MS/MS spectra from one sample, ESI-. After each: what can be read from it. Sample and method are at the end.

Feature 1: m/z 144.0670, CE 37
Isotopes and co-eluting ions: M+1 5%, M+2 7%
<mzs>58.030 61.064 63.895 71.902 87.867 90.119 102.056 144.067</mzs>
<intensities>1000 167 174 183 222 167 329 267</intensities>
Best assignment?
Likely formula C6H11NO3 ([M-H]-, ion C6H10NO3-). It comes off at 1068 s.
Assigned peaks: 58.030 = C2H4NO- loss of C4H6O2; 102.056 = C4H8NO2- loss of C2H2O; 144.067 = C6H10NO3- precursor
Possible structures for C6H11NO3 [M-H]- (probability): 0.11 4-acetamidobutanoate, CC(=O)NCCCC(=O)O; 0.11 3-acetamidobutanoic acid, CC(=O)NC(C)CC(=O)O; 0.78 not listed

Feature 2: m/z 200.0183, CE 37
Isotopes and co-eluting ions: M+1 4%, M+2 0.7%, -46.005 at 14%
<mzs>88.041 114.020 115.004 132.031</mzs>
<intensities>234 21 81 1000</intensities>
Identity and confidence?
Ion formula C5H7NNaO6-; adduct and structure open. This ion alone may not settle the call. It comes off at 1104 s.
Assigned peaks: 88.041 = C3H6NO2-; 115.004 = C4H3O4- loss of CH4NNaO2; 132.031 = C4H6NO4- loss of CHNaO2

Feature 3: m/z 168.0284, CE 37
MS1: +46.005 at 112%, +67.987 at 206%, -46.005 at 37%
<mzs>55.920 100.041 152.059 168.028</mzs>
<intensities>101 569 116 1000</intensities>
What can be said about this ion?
Ion formula C5H7NNaO4-; adduct and structure open. This ion alone may not settle the call. It comes off at 1130 s.
Assigned peaks: 100.041 = C4H6NO2- loss of CHNaO2; 168.028 = C5H7NNaO4- precursor

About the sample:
Organism: Mus musculus
Acquired on: Thermo Q Exactive Plus Orbitrap
Preparation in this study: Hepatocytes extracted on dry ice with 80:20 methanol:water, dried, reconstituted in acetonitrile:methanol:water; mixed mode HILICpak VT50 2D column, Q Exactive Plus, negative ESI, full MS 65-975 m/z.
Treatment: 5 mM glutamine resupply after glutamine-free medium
Time: 60 min after glutamine
Genotype: wild type
Material: primary hepatocytes
Run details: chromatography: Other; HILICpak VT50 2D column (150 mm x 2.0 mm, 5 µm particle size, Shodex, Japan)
Dataset: GLS2KO vs WT mouse hepatocytes
